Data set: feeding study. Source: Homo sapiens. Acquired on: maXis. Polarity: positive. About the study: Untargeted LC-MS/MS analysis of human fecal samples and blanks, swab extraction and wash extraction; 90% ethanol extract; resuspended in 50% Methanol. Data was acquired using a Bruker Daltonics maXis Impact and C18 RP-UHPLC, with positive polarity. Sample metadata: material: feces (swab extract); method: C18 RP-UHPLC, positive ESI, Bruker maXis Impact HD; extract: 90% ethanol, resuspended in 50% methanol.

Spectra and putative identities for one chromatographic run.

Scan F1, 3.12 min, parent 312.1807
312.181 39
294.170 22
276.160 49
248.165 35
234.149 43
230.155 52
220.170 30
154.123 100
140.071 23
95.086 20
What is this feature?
Fragment formulas: 276.160 C16H22NO3+, 248.165 C15H22NO2+, 234.149 C14H20NO2+, 230.155 C15H20NO+, 220.170 C14H22NO+, 154.123 C9H16NO+. The ion is C16H26NO5+. Estimated probability 0.99.

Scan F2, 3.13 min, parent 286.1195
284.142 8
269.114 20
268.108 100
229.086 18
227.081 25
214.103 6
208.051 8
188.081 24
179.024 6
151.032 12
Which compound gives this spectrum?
Ion C15H16N3O3+; neutral C15H15N3O3, RDBE 10; structure open.

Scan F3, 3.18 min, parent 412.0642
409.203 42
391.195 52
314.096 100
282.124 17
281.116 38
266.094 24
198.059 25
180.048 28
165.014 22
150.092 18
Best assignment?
Fragments: 314.096 C16H16N3O2S+, 281.116 C13H17N2O5+. Likely formula C16H17N3O6S2 ([M+H]+, ion C16H18N3O6S2+). Estimated probability 0.98.
Candidates for C16H17N3O6S2 [M+H]+, with the chance of each: COc1c(C)cnc(CSc2nc3ccc(O)cc3[nH]2)c1COS(=O)(=O)O (in silico) (0.07); COc1c(COS(=O)(=O)O)cnc(CSc2nc3ccc(O)cc3[nH]2)c1C (in silico) (0.04); other (0.89)

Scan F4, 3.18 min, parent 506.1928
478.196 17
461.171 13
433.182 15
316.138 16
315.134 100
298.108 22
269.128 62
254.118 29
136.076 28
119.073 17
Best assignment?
Main product ions: 315.134 C17H19N2O4+, 269.128 C16H17N2O2+. Likely formula C27H27N3O7 ([M+H]+, ion C27H28N3O7+). Estimated probability 0.99.
Candidates for C27H27N3O7 [M+H]+, with the chance of each: NC1Cc2ccc(O)c(c2)Oc2ccc(cc2)CC(C(=O)O)NC(=O)C(Cc2ccc(O)cc2)NC1=O (in silico) (0.14); NC1Cc2ccc(cc2)Oc2cc(ccc2O)CC(C(=O)O)N=C(O)C(Cc2ccc(O)cc2)N=C1O (in silico) (0.03); other (0.83)

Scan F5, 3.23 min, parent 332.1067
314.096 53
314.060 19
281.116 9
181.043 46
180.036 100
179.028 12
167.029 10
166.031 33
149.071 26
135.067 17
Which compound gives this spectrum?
Likely formula C16H17N3O3S ([M+H]+, ion C16H18N3O3S+). Estimated probability 0.96.
Candidates for C16H17N3O3S [M+H]+, with the chance of each: COc1ccc2nc(SCc3[nH]cc(C)c(=O)c3CO)[nH]c2c1 (in silico) (0.16); COc1ccc2nc(S(=O)Cc3[nH]cc(C)c(=O)c3C)[nH]c2c1 (0.05); other (0.79)

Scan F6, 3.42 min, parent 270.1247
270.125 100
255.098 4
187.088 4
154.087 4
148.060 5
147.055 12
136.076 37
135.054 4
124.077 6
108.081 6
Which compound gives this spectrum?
Main product ions: 147.055 C8H7N2O+, 136.076 C8H10NO+, 124.077 C7H10NO+, 108.081 C7H10N+. Likely formula C15H15N3O2 ([M+H]+, ion C15H16N3O2+). Estimated probability 0.95.
Candidates for C15H15N3O2 [M+H]+, with the chance of each: Cc1c[nH]c(Cc2nc3ccc(O)cc3[nH]2)c(C)c1=O (in silico) (0.19); other (0.81)

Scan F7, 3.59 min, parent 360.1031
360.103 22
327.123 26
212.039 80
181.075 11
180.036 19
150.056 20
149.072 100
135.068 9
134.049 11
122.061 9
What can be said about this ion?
Assigned ions: 212.039 C9H10NO3S+, 150.056 C8H8NO2+, 149.072 C8H9N2O+, 122.061 C7H8NO+. [M+H]+, C17H17N3O4S, COc1ccc2[nH]c(SCc3ncc(C(=O)O)c(OC)c3C)nc2c1, Omeprazole sulfide 5-carboxylic acid [level 2] A positional isomer or stereoisomer could give the same spectrum.

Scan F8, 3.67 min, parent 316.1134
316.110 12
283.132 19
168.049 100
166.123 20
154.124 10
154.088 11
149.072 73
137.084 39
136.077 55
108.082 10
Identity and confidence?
Main product ions: 168.049 C8H10NOS+, 149.072 C8H9N2O+, 136.077 C8H10NO+. Formula C16H17N3O2S, ion [M+H]+. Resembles Omeprazole 4-desmethylthioether (c1cc(OC)cc2nc(SCc3ncc(C)c(O)c3C)[nH]c12) but not peak for peak; possibly an isomer.

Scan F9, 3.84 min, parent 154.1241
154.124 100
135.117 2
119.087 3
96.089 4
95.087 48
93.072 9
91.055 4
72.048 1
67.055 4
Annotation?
Peaks explained: 119.087 C9H11+, 95.087 C7H11+, 93.072 C7H9+, 91.055 C7H7+, 67.055 C5H7+. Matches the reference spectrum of Gabapentin-lactam. Formula C9H15NO, ion [M+H]+, structure O=C1CC2(CCCCC2)CN1.

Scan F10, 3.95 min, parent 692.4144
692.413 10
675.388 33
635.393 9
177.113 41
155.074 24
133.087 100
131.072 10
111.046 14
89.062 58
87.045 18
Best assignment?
Peaks explained: 675.388 C30H59O16+, 177.113 C8H17O4+, 133.087 C6H13O3+, 111.046 C6H7O2+, 89.062 C4H9O2+, 87.045 C4H7O2+. The ion is C30H62NO16+. Estimated probability 0.95.

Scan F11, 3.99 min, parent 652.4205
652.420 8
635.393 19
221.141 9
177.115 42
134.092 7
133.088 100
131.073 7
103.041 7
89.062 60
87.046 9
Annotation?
Main product ions: 635.393 C28H59O15+, 133.088 C6H13O3+, 131.073 C6H11O3+, 103.041 C4H7O3+, 89.062 C4H9O2+, 87.046 C4H7O2+. The ion is C28H62NO15+. Estimated probability 1.00.

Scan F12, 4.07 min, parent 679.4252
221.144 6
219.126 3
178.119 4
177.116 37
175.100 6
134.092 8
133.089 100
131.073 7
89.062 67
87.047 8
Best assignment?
No confident match or formula.

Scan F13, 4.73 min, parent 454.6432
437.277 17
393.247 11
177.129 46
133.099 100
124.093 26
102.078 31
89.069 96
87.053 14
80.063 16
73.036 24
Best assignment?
No annotation.

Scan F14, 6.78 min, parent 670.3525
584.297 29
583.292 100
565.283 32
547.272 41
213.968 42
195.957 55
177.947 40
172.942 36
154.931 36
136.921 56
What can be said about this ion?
Unassigned.

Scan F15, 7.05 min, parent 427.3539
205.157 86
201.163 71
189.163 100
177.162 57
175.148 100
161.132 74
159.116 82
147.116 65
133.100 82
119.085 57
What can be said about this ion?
Main product ions: 189.163 C14H21+, 175.148 C13H19+, 159.116 C12H15+. The ion is C29H47O2+. Estimated probability 1.00.

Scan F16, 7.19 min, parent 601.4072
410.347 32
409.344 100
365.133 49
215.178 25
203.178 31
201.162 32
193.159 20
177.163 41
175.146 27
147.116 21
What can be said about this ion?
Assigned ions: 409.344 C29H45O+, 215.178 C16H23+, 177.163 C13H21+. The ion is C36H57O7+. Estimated probability 0.92.

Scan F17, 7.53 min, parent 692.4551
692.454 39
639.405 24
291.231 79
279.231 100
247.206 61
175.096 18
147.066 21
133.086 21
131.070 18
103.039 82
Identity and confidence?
Main product ions: 291.231 C19H31O2+, 279.231 C18H31O2+, 103.039 C4H7O3+. Likely formula C35H62O12 ([M+NH4]+, ion C35H66NO12+). Estimated probability 0.94.
Candidates for C35H62O12 [M+NH4]+, with the chance of each: CCCCCCCCCc1ccc(OCCOCCOCCOCCOCCOCCOCCOCCOCCOCC(=O)O)cc1 (0.48); CCC(C)CCC(CC)c1ccc(OCCOCCOCCOCCOCCOCCOCCOCCOCCOCC(=O)O)cc1 (0.06); other (0.46)

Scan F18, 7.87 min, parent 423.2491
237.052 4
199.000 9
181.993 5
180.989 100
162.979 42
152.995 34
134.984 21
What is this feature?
Fragments: 237.052 C8H14O6P+, 199.000 C4H8O7P+, 180.989 C4H6O6P+, 162.979 C4H4O5P+, 152.995 C3H6O5P+, 134.984 C3H4O4P+. Likely formula C20H39O7P ([M+H]+, ion C20H40O7P+). Estimated probability 0.95.
Candidates for C20H39O7P [M+H]+, with the chance of each: dibutyl 2-dibutoxyphosphorylbutanedioate, CCCCOC(=O)CC(C(=O)OCCCC)P(=O)(OCCCC)OCCCC (0.58); other (0.42)

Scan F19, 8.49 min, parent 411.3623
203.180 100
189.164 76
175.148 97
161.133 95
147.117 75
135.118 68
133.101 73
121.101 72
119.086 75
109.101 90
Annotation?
Peaks explained: 203.180 C15H23+, 175.148 C13H19+, 161.133 C12H17+, 109.101 C8H13+. Likely formula C29H46O ([M+H]+, ion C29H47O+). Estimated probability 0.82.
Candidates for C29H46O [M+H]+, with the chance of each: CC1(C)CCC2CCC3(C)C(=CCC4C5(C)CCC(=O)C(C)(C)C5CCC43C)C2C1 (0.29); CC1CCC2(C)CCC3(C)C(=CCC4C5(C)CCC(=O)C(C)C5CCC43C)C2C1C (0.03); other (0.68)

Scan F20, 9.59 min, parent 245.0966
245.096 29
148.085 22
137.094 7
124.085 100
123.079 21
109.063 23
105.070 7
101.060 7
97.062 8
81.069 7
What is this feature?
No annotation.

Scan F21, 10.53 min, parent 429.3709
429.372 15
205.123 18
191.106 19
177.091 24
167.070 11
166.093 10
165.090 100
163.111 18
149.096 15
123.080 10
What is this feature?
Fragment formulas: 205.123 C13H17O2+, 191.106 C12H15O2+, 177.091 C11H13O2+, 165.090 C10H13O2+, 163.111 C11H15O+, 149.096 C10H13O+. The ion is C29H49O2+. Estimated probability 0.98.
Candidates for C29H48O2 [M+H]+, with the chance of each: Cc1c(C)c2c(c(C)c1O)CCC(C)(C=CCC(C)CCCC(C)CCCC(C)C)O2 (0.26); other (0.74)
